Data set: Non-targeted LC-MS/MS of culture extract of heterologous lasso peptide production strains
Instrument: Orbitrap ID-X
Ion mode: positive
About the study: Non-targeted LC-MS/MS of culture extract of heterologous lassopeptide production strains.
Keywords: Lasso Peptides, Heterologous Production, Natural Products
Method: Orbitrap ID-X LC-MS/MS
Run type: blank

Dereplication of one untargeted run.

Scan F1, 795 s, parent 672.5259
87.0440 (9, C4H7O2+), 89.0597 (100, C4H9O2+), 120.9661 (5), 131.0704 (3), 133.0860 (62), 164.0084 (8), 177.1123 (14), 221.1386 (3), 283.2636 (3), 311.2949 (3), 415.2538 (3), 459.2797 (29, C20H43O11+), 509.4553 (4, C32H61O4+), 531.4365 (3)
Assignment: Ion C34H74NO11+, likely [M+NH4]+ of C34H70O11; structure open. Class: Organooxygen compounds.
Structure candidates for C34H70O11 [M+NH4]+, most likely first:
CCCCCCCCCCCCCCOCCOCCOCCOCCOCCOCCOCCOCCOCCOCCO, p=0.28
CCCCCCCCCCCCC(C)OCCOCCOCCOCCOCCOCCOCCOCCOCCOCCO (in silico), p=0.05
none of these, p=0.67

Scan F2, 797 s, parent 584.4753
87.0436 (5, C4H7O2+), 89.0593 (100, C4H9O2+), 90.0626 (15), 133.0854 (56), 134.0889 (14), 177.1118 (12), 178.1154 (4), 283.1750 (3), 284.1787 (2), 327.2012 (3), 371.2278 (24, C16H35O9+), 372.2312 (25)
Assignment: Ion C30H66NO9+, likely [M+NH4]+ of C30H62O9; structure open.
Structure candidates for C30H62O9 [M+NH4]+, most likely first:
CCCCCCCCCCCCCCOCCOCCOCCOCCOCCOCCOCCOCCO, p=0.55
none of these, p=0.45

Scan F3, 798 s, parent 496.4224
87.0439 (3), 89.0596 (100), 133.0858 (56), 177.1121 (13), 195.1226 (5, C8H19O5+), 239.1488 (5, C10H23O6+), 283.1750 (64, C12H27O7+)
Assignment: Ion C26H58NO7+, likely [M+NH4]+ of C26H54O7; structure open. Class: Organooxygen compounds.
Structure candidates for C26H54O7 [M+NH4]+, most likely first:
3,6,9,12,15,18-Hexaoxadotriacontan-1-ol, CCCCCCCCCCCCCCOCCOCCOCCOCCOCCOCCO, p=0.30
CCCCCCCCCCCCC(C)OCCOCCOCCOCCOCCOCCO (in silico), p=0.07
none of these, p=0.63

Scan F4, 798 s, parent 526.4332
87.0439 (3), 89.0595 (100), 90.0630 (17), 133.0858 (57), 134.0892 (17), 177.1121 (11), 178.1154 (4), 239.1489 (3), 240.1524 (2), 283.1752 (3), 284.1784 (2), 327.2010 (29, C14H31O8+), 328.2045 (32)
Assignment: Ion C27H60NO8+, likely [M+NH4]+ of C27H56O8; structure open. Class: Organooxygen compounds.
Structure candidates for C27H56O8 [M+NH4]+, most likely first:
CCCCCCCCCCCCCOCCOCCOCCOCCOCCOCCOCCO, p=0.18
CCCCCCCCCCCC(C)OCCOCCOCCOCCOCCOCCOCCO (in silico), p=0.06
none of these, p=0.76

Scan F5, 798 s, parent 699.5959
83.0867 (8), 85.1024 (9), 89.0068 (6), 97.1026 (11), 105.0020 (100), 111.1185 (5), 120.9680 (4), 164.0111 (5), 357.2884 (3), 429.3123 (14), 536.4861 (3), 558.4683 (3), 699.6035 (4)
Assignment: Unknown.

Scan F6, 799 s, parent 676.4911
81.0695 (11, C6H9+), 83.0851 (6, C6H11+), 85.1007 (3), 89.0593 (4), 95.0851 (15, C7H11+), 97.1008 (5, C7H13+), 109.1008 (7, C8H13+), 121.1008 (5, C9H13+), 123.1164 (4, C9H15+), 135.1164 (5, C10H15+), 137.1321 (2), 237.2208 (3), 280.2637 (3), 535.4713 (100, C34H63O4+)
Assignment: Level 3: PE 31:1 | C36H70NO8P | [M+H]+.

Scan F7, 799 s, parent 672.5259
87.0439 (9, C4H7O2+), 89.0596 (100, C4H9O2+), 120.9660 (5), 131.0702 (3), 133.0858 (64), 164.0083 (8), 177.1122 (14), 221.1385 (4), 283.2635 (3), 311.2946 (4, C20H39O2+), 415.2537 (3), 459.2794 (29, C20H43O11+), 509.4550 (4, C32H61O4+), 531.4364 (3)
Assignment: Ion C34H74NO11+, likely [M+NH4]+ of C34H70O11; structure open. Class: Organooxygen compounds.
Structure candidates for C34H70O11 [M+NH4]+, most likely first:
CCCCCCCCCCCCCCOCCOCCOCCOCCOCCOCCOCCOCCOCCOCCO, p=0.28
CCCCCCCCCCCCC(C)OCCOCCOCCOCCOCCOCCOCCOCCOCCOCCO (in silico), p=0.05
none of these, p=0.67

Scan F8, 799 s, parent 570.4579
87.0439 (4, C4H7O2+), 89.0595 (100, C4H9O2+), 90.0629 (17), 133.0858 (56), 134.0892 (15), 177.1121 (11), 178.1154 (4), 221.1383 (2), 283.1752 (3), 284.1786 (2), 327.2006 (3), 328.2040 (2), 371.2275 (21, C16H35O9+), 372.2309 (26)
Assignment: Ion C29H64NO9+, likely [M+NH4]+ of C29H60O9; structure open. Class: Organooxygen compounds.
Structure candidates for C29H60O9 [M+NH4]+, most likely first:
CCCCCCCCCCCC(C)OCCOCCOCCOCCOCCOCCOCCOCCO, p=0.26
CCCCCCCCCCCCCOCCOCCOCCOCCOCCOCCOCCOCCO, p=0.14
CCCCCCCCCCC(CC)OCCOCCOCCOCCOCCOCCOCCOCCO (in silico), p=0.04
CCCCCCC(CCCCCC)OCCOCCOCCOCCOCCOCCOCCOCCO (in silico), p=0.03
none of these, p=0.53

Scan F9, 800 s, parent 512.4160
87.0440 (3), 89.0596 (100, C4H9O2+), 133.0858 (66), 177.1121 (11), 221.1385 (3), 239.1490 (4, C10H23O6+), 283.1754 (5, C12H27O7+), 327.2009 (52, C14H31O8+)
Assignment: Ion C26H58NO8+, likely [M+NH4]+ of C26H54O8; structure open. Class: Organooxygen compounds.
Structure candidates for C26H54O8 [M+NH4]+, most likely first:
Dodecylheptaglycol, CCCCCCCCCCCCOCCOCCOCCOCCOCCOCCOCCO, p=0.30
CCCCCCCCCCC(C)OCCOCCOCCOCCOCCOCCOCCO (in silico), p=0.05
none of these, p=0.65

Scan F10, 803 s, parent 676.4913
81.0698 (12, C6H9+), 83.0854 (6, C6H11+), 85.1011 (3), 89.0596 (3), 95.0854 (15, C7H11+), 97.1011 (5, C7H13+), 109.1011 (7, C8H13+), 121.1011 (5, C9H13+), 123.1168 (4, C9H15+), 135.1168 (5, C10H15+), 137.1324 (3), 237.2215 (3), 280.2642 (3), 535.4710 (100, C34H63O4+)
Assignment: Fragments are those of a phosphatidylethanolamine. Mass fits PE 31:1, C36H70NO8P, as [M+H]+.

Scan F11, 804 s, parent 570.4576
87.0440 (5, C4H7O2+), 89.0596 (100, C4H9O2+), 133.0858 (65), 177.1121 (14), 221.1385 (3), 239.1488 (2), 283.1754 (5, C12H27O7+), 327.2010 (4, C14H31O8+), 371.2274 (43, C16H35O9+)
Assignment: Ion C29H64NO9+, likely [M+NH4]+ of C29H60O9; structure open. Class: Organooxygen compounds.
Structure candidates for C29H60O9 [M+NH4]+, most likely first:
CCCCCCCCCCCC(C)OCCOCCOCCOCCOCCOCCOCCOCCO, p=0.26
CCCCCCCCCCCCCOCCOCCOCCOCCOCCOCCOCCOCCO, p=0.14
CCCCCCCCCCC(CC)OCCOCCOCCOCCOCCOCCOCCOCCO (in silico), p=0.04
CCCCCCC(CCCCCC)OCCOCCOCCOCCOCCOCCOCCOCCO (in silico), p=0.03
none of these, p=0.53

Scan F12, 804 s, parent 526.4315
87.0440 (3), 89.0596 (100), 133.0859 (66), 177.1123 (12), 221.1387 (3), 239.1491 (5, C10H23O6+), 283.1755 (5, C12H27O7+), 327.2013 (54, C14H31O8+)
Assignment: Ion C27H60NO8+, likely [M+NH4]+ of C27H56O8; structure open. Class: Organooxygen compounds.
Structure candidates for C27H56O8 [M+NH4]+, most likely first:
CCCCCCCCCCCCCOCCOCCOCCOCCOCCOCCOCCO, p=0.19
CCCCCCCCCCCC(C)OCCOCCOCCOCCOCCOCCOCCO (in silico), p=0.10
none of these, p=0.71

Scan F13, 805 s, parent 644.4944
87.0440 (8, C4H7O2+), 89.0596 (100, C4H9O2+), 131.0703 (3, C6H11O3+), 133.0859 (65), 177.1122 (14), 221.1386 (4, C10H21O5+), 283.1755 (2, C12H27O7+), 371.2278 (2, C16H35O9+), 415.2542 (3, C18H39O10+), 459.2801 (28, C20H43O11+)
Assignment: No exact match. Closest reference: Polidocanol, CCCCCCCCCCCCOCCOCCOCCOCCOCCOCCOCCOCCOCCO ([M+NH4]+ 600.4681), shifted by +44.0262 (+C2H4O). Likely C32H66O11, observed as [M+NH4]+. Treat the relationship as a lead only.

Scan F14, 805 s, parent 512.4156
87.0440 (3), 89.0596 (100, C4H9O2+), 133.0859 (65), 177.1122 (12), 221.1386 (3), 239.1490 (4, C10H23O6+), 283.1754 (5, C12H27O7+), 327.2011 (49, C14H31O8+)
Assignment: Ion C26H58NO8+, likely [M+NH4]+ of C26H54O8; structure open.
Structure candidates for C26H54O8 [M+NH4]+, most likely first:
Dodecylheptaglycol, CCCCCCCCCCCCOCCOCCOCCOCCOCCOCCOCCO, p=0.30
CCCCCCCCCCC(C)OCCOCCOCCOCCOCCOCCOCCO (in silico), p=0.05
none of these, p=0.65

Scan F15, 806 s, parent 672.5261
87.0439 (8, C4H7O2+), 89.0596 (100, C4H9O2+), 120.9659 (5), 131.0702 (2), 133.0858 (63), 164.0083 (8), 177.1121 (13), 221.1386 (4), 283.1752 (3), 371.2278 (3), 415.2535 (3), 459.2793 (31, C20H43O11+), 509.4549 (4, C32H61O4+), 531.4363 (3)
Assignment: Ion C34H74NO11+, likely [M+NH4]+ of C34H70O11; structure open.
Structure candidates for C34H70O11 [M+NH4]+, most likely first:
CCCCCCCCCCCCCCOCCOCCOCCOCCOCCOCCOCCOCCOCCOCCO, p=0.28
CCCCCCCCCCCCC(C)OCCOCCOCCOCCOCCOCCOCCOCCOCCOCCO (in silico), p=0.05
none of these, p=0.67

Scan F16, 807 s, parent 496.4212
87.0440 (2), 89.0596 (100), 133.0859 (59), 177.1122 (13), 195.1226 (5, C8H19O5+), 239.1490 (6, C10H23O6+), 283.1751 (67, C12H27O7+)
Assignment: Ion C26H58NO7+, likely [M+NH4]+ of C26H54O7; structure open.
Structure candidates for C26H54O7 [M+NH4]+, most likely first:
3,6,9,12,15,18-Hexaoxadotriacontan-1-ol, CCCCCCCCCCCCCCOCCOCCOCCOCCOCCOCCO, p=0.30
CCCCCCCCCCCCC(C)OCCOCCOCCOCCOCCOCCO (in silico), p=0.07
none of these, p=0.63

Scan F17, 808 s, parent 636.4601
81.0698 (10, C6H9+), 85.1011 (6, C6H13+), 89.0596 (25), 95.0854 (17, C7H11+), 97.1011 (6, C7H13+), 109.1012 (11, C8H13+), 117.0910 (5, C6H13O2+), 123.1168 (5, C9H15+), 133.0859 (12), 208.8895 (35), 239.1492 (9), 242.8773 (7), 283.1757 (4), 495.4407 (100, C31H59O4+)
Assignment: Level 3: PE 28:0 | C33H66NO8P | [M+H]+.

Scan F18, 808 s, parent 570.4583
87.0440 (5, C4H7O2+), 89.0597 (100, C4H9O2+), 133.0860 (63), 177.1124 (15), 221.1387 (3), 283.1759 (4), 327.2018 (4), 371.2281 (44, C16H35O9+)
Assignment: Ion C29H64NO9+, likely [M+NH4]+ of C29H60O9; structure open. Class: Organooxygen compounds.
Structure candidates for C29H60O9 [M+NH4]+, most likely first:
CCCCCCCCCCCC(C)OCCOCCOCCOCCOCCOCCOCCOCCO, p=0.26
CCCCCCCCCCCCCOCCOCCOCCOCCOCCOCCOCCOCCO, p=0.14
CCCCCCCCCCC(CC)OCCOCCOCCOCCOCCOCCOCCOCCO (in silico), p=0.04
CCCCCCC(CCCCCC)OCCOCCOCCOCCOCCOCCOCCOCCO (in silico), p=0.03
none of these, p=0.53

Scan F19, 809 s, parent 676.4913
81.0698 (12, C6H9+), 83.0854 (6, C6H11+), 85.1011 (2), 89.0596 (3), 95.0854 (14, C7H11+), 97.1011 (4, C7H13+), 109.1011 (7, C8H13+), 111.1166 (2), 121.1011 (6, C9H13+), 123.1167 (4, C9H15+), 135.1167 (5, C10H15+), 237.2217 (4), 280.2642 (3), 535.4710 (100, C34H63O4+)
Assignment: PE 31:1, C36H70NO8P, [M+H]+; phosphatidylethanolamine by its class-specific fragments. Only the total of carbons and double bonds is known.

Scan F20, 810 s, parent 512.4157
87.0437 (3), 89.0593 (100, C4H9O2+), 90.0627 (18), 133.0855 (56), 134.0890 (17), 177.1121 (8), 178.1156 (4), 239.1488 (3), 283.1752 (3), 284.1794 (3), 327.2016 (25, C14H31O8+), 328.2050 (30)
Assignment: Ion C26H58NO8+, likely [M+NH4]+ of C26H54O8; structure open.
Structure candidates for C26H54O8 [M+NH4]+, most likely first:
Dodecylheptaglycol, CCCCCCCCCCCCOCCOCCOCCOCCOCCOCCOCCO, p=0.30
CCCCCCCCCCC(C)OCCOCCOCCOCCOCCOCCOCCO (in silico), p=0.05
none of these, p=0.65

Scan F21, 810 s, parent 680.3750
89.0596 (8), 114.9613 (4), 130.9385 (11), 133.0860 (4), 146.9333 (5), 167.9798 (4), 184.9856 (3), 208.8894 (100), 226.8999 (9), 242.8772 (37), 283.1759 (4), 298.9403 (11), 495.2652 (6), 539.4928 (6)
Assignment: No confident match or formula.

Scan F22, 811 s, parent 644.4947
87.0439 (8, C4H7O2+), 89.0595 (100, C4H9O2+), 131.0700 (2), 133.0857 (62), 177.1120 (14), 221.1384 (3), 283.1753 (2), 371.2276 (2), 415.2535 (3), 459.2791 (27, C20H43O11+), 644.4924 (2, C32H70NO11+ precursor)
Assignment: Ion C32H70NO11+, likely [M+NH4]+ of C32H66O11; structure open. Class: Organooxygen compounds.
Structure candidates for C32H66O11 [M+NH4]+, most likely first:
CCCCCCCCCCCCOCCOCCOCCOCCOCCOCCOCCOCCOCCOCCO, p=0.37
CC(C)CC(C)CC(CC(C)C)OCCOCCOCCOCCOCCOCCOCCOCCOCCOCCO, p=0.06
CCCCCCCCCCC(C)OCCOCCOCCOCCOCCOCCOCCOCCOCCOCCO (in silico), p=0.04
none of these, p=0.53

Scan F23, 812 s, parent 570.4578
87.0440 (5, C4H7O2+), 89.0596 (100, C4H9O2+), 133.0859 (64), 177.1122 (14), 221.1385 (3), 283.1754 (4, C12H27O7+), 327.2015 (4, C14H31O8+), 371.2278 (43, C16H35O9+)
Assignment: Ion C29H64NO9+, likely [M+NH4]+ of C29H60O9; structure open.
Structure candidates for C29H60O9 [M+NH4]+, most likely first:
CCCCCCCCCCCC(C)OCCOCCOCCOCCOCCOCCOCCOCCO, p=0.26
CCCCCCCCCCCCCOCCOCCOCCOCCOCCOCCOCCOCCO, p=0.14
CCCCCCCCCCC(CC)OCCOCCOCCOCCOCCOCCOCCOCCO (in silico), p=0.04
CCCCCCC(CCCCCC)OCCOCCOCCOCCOCCOCCOCCOCCO (in silico), p=0.03
none of these, p=0.53

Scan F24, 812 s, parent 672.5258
87.0440 (8, C4H7O2+), 89.0596 (100, C4H9O2+), 120.9660 (5), 131.0704 (3), 133.0859 (65), 164.0084 (9), 177.1122 (14), 221.1384 (4), 283.1753 (2), 371.2279 (3), 415.2536 (3), 459.2796 (31, C20H43O11+), 509.4549 (4), 531.4364 (3)
Assignment: Ion C34H74NO11+, likely [M+NH4]+ of C34H70O11; structure open. Class: Organooxygen compounds.
Structure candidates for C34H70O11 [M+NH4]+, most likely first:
CCCCCCCCCCCCCCOCCOCCOCCOCCOCCOCCOCCOCCOCCOCCO, p=0.28
CCCCCCCCCCCCC(C)OCCOCCOCCOCCOCCOCCOCCOCCOCCOCCO (in silico), p=0.05
none of these, p=0.67

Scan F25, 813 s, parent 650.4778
81.0696 (10, C6H9+), 83.0852 (4), 85.1008 (3), 89.0594 (36), 95.0852 (16, C7H11+), 97.1009 (4), 109.1009 (10, C8H13+), 123.1164 (6, C9H15+), 133.0855 (22), 177.1119 (5), 195.1223 (3), 254.2478 (3), 283.1751 (37), 509.4549 (100, C32H61O4+)
Assignment: Lipid: PE 29:0 (C34H68NO8P, [M+H]+). Sum composition; the individual chains are not resolved.

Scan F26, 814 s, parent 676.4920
81.0695 (12, C6H9+), 83.0852 (7, C6H11+), 85.1008 (2), 89.0594 (4), 95.0852 (13, C7H11+), 97.1008 (4, C7H13+), 109.1008 (7, C8H13+), 111.1164 (2), 121.1008 (5, C9H13+), 123.1164 (4, C9H15+), 135.1164 (5, C10H15+), 237.2213 (3), 280.2632 (3), 535.4711 (100, C34H63O4+)
Assignment: Level 3: PE 31:1 | C36H70NO8P | [M+H]+.

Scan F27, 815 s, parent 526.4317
87.0440 (3), 89.0596 (100), 133.0859 (68), 177.1122 (13), 221.1385 (3), 239.1491 (5, C10H23O6+), 283.1753 (4, C12H27O7+), 327.2010 (55, C14H31O8+)
Assignment: Ion C27H60NO8+, likely [M+NH4]+ of C27H56O8; structure open. Class: Organooxygen compounds.
Structure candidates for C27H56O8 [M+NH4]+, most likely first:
CCCCCCCCCCCCCOCCOCCOCCOCCOCCOCCOCCO, p=0.19
CCCCCCCCCCCC(C)OCCOCCOCCOCCOCCOCCOCCO (in silico), p=0.10
none of these, p=0.71

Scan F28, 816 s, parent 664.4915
81.0692 (10, C6H9+), 85.1005 (5, C6H13+), 89.0590 (16), 95.0848 (15, C7H11+), 109.1004 (9, C8H13+), 123.1161 (5, C9H15+), 133.0852 (9), 283.1750 (7), 440.2067 (6), 495.2660 (5), 496.2691 (13), 523.4714 (100, C33H63O4+), 552.3322 (7), 608.3953 (5)
Assignment: Fragments are those of a phosphatidylethanolamine. Mass fits PE 30:0, C35H70NO8P, as [M+H]+. Sum composition; the individual chains are not resolved.

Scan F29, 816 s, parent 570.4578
87.0440 (5, C4H7O2+), 89.0596 (100, C4H9O2+), 133.0859 (67), 177.1123 (16), 221.1386 (3), 283.1754 (5, C12H27O7+), 327.2013 (4, C14H31O8+), 371.2278 (45, C16H35O9+)
Assignment: Ion C29H64NO9+, likely [M+NH4]+ of C29H60O9; structure open. Class: Organooxygen compounds.
Structure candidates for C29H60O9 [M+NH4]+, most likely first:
CCCCCCCCCCCC(C)OCCOCCOCCOCCOCCOCCOCCOCCO, p=0.26
CCCCCCCCCCCCCOCCOCCOCCOCCOCCOCCOCCOCCO, p=0.14
CCCCCCCCCCC(CC)OCCOCCOCCOCCOCCOCCOCCOCCO (in silico), p=0.04
CCCCCCC(CCCCCC)OCCOCCOCCOCCOCCOCCOCCOCCO (in silico), p=0.03
none of these, p=0.53

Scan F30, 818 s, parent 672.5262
87.0440 (9, C4H7O2+), 89.0596 (100, C4H9O2+), 120.9660 (5), 131.0702 (2), 133.0858 (66), 164.0083 (8), 177.1122 (14), 221.1385 (4), 371.2273 (3), 415.2533 (3), 459.2794 (32, C20H43O11+), 509.4550 (4), 531.4364 (3), 672.5239 (2, C34H74NO11+ precursor)
Assignment: Ion C34H74NO11+, likely [M+NH4]+ of C34H70O11; structure open.
Structure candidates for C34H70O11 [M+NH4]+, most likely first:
CCCCCCCCCCCCCCOCCOCCOCCOCCOCCOCCOCCOCCOCCOCCO, p=0.28
CCCCCCCCCCCCC(C)OCCOCCOCCOCCOCCOCCOCCOCCOCCOCCO (in silico), p=0.05
none of these, p=0.67
